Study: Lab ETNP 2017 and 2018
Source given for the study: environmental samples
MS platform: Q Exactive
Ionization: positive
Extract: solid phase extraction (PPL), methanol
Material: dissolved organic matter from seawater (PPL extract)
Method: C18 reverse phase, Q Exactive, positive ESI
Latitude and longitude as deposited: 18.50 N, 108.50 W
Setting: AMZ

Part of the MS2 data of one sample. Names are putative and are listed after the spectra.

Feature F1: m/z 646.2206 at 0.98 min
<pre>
84.045 [40] (C4H6NO+)
102.055 [33] (C4H8NO2+)
122.060 [11] (C7H8NO+)
130.050 [100] (C5H8NO3+)
147.076 [49] (C5H11N2O3+)
150.055 [26] (C8H8NO2+)
168.066 [82] (C8H10NO3+)
195.077 [25] (C9H11N2O3+)
196.061 [44] (C9H10NO4+)
213.087 [42] (C9H13N2O4+)
241.082 [82] (C10H13N2O5+)
258.109 [11] (C10H16N3O5+)
259.093 [67] (C10H15N2O6+)
276.119 [10] (C10H18N3O6+)
324.119 [9] (C14H18N3O6+)
325.104 [16] (C14H17N2O7+)
342.128 [23]
388.135 [14] (C15H22N3O9+)
454.146 [11] (C19H24N3O10+)
582.205 [20] (C24H32N5O12+)
600.217 [14]
628.207 [27]
</pre>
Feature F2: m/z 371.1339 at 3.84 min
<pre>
159.081 [42] (C11H11O+)
173.096 [41] (C12H13O+)
189.091 [39] (C12H13O2+)
201.091 [50] (C13H13O2+)
205.086 [40] (C12H13O3+)
215.107 [51] (C14H15O2+)
217.122 [41] (C14H17O2+)
219.101 [40] (C13H15O3+)
233.117 [40] (C14H17O3+)
243.102 [56] (C15H15O3+)
245.118 [49] (C15H17O3+)
247.096 [41] (C14H15O4+)
261.112 [71] (C15H17O4+)
289.107 [93] (C16H17O5+)
289.143 [40]
307.118 [90] (C16H19O6+)
317.102 [42] (C17H17O6+)
325.131 [43]
335.113 [100] (C17H19O7+)
336.112 [42]
353.121 [61]
354.119 [41]
</pre>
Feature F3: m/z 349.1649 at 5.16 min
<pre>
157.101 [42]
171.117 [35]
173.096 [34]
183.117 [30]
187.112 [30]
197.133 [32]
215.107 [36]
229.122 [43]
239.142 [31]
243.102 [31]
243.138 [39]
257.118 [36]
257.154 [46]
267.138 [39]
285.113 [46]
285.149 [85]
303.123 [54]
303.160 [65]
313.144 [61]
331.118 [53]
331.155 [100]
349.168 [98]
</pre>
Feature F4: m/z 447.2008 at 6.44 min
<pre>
95.086 [49] (C7H11+)
107.086 [49] (C8H11+)
109.065 [62] (C7H9O+)
119.086 [61] (C9H11+)
121.101 [60] (C9H13+)
123.081 [63] (C8H11O+)
135.081 [47] (C9H11O+)
145.101 [48] (C11H13+)
159.117 [49] (C12H15+)
161.096 [51] (C11H13O+)
197.133 [47] (C15H17+)
209.133 [52] (C16H17+)
215.107 [47] (C14H15O2+)
225.128 [54] (C16H17O+)
295.170 [47] (C20H23O2+)
341.175 [48] (C21H25O4+)
365.175 [65] (C23H25O4+)
383.147 [51]
383.184 [73]
401.197 [57] (C23H29O6+)
411.176 [68]
429.190 [100] (C24H29O7+)
</pre>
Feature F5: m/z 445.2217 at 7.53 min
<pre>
93.070 [46] (C7H9+)
95.086 [58] (C7H11+)
105.071 [42] (C8H9+)
107.086 [53] (C8H11+)
109.065 [41] (C7H9O+)
119.085 [61] (C9H11+)
121.101 [74] (C9H13+)
133.101 [54] (C10H13+)
145.101 [49] (C11H13+)
147.081 [52] (C10H11O+)
147.117 [75] (C11H15+)
157.101 [50] (C12H13+)
173.096 [53] (C12H13O+)
195.117 [54] (C15H15+)
209.133 [50] (C16H17+)
235.112 [43] (C17H15O+)
321.184 [48]
381.207 [86] (C24H29O4+)
399.220 [39]
409.202 [66] (C25H29O5+)
427.165 [43]
427.212 [100] (C25H31O6+)
</pre>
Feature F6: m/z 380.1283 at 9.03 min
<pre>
107.049 [30] (C7H7O+)
274.087 [6] (C18H12NO2+)
286.087 [100] (C19H12NO2+)
362.118 [10] (C25H16NO2+)
380.128 [22] (C25H18NO3+ (precursor))
</pre>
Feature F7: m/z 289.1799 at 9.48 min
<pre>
107.086 [17] (C8H11+)
119.086 [14] (C9H11+)
121.101 [14] (C9H13+)
131.086 [11] (C10H11+)
133.101 [14] (C10H13+)
145.101 [14] (C11H13+)
157.102 [14] (C12H13+)
159.117 [17] (C12H15+)
161.096 [11] (C11H13O+)
171.117 [28] (C13H15+)
173.096 [16] (C12H13O+)
173.132 [19] (C13H17+)
187.111 [20]
187.148 [12]
201.127 [13] (C14H17O+)
225.164 [14] (C17H21+)
229.159 [22] (C16H21O+)
243.138 [14]
243.175 [32] (C17H23O+)
271.134 [11]
271.170 [46] (C18H23O2+)
289.180 [100] (C18H25O3+ (precursor))
</pre>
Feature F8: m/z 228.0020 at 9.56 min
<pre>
81.070 [5] (C6H9+)
83.086 [4] (C6H11+)
95.086 [14] (C7H11+)
97.101 [5]
104.062 [4] (C8H8+•)
106.078 [2] (C8H10+•)
109.101 [9]
116.062 [8] (C9H8+•)
120.045 [4] (C7H6NO+)
130.065 [3] (C9H8N+)
132.081 [7] (C9H10N+)
134.060 [2] (C8H8NO+)
148.076 [5] (C9H10NO+)
149.084 [10] (C9H11NO+•)
175.148 [9]
181.962 [4]
193.159 [4]
195.976 [3] (C8H7BrN+)
199.971 [21] (C7H7BrNO+)
209.991 [5] (C9H9BrN+)
211.001 [4]
228.002 [100] (C9H11BrNO+ (precursor))
</pre>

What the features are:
F1 (646.2206): Likely formula C25H35N5O15 ([M+H]+, ion C25H36N5O15+). Likely class: Carboxylic acids and derivatives.
F2 (371.1339): Composition C17H23O9+; not identified further.
F3 (349.1649): Unassigned.
F4 (447.2008): Composition C24H31O8+; not identified further.
F5 (445.2217): Composition C25H33O7+; not identified further.
F6 (380.1283): Likely formula C25H17NO3 ([M+H]+, ion C25H18NO3+).
F7 (289.1799): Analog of 3,8,12,16-tetramethyl-7,18-dioxatricyclo[13.3.0.06,8]octadeca-2,11,15-trien-17-one (CC1=CCCC2(C)OC2CCC(C)=CC2OC(=O)C(C)=C2CC1); mass difference -28.0313, -C2H4. (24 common, 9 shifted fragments) So [M+H]+ of C18H24O3. The formula is firmer than the structure.
F8 (228.0020): Likely formula C9H10BrNO ([M+H]+, ion C9H11BrNO+). Estimated probability 0.84.
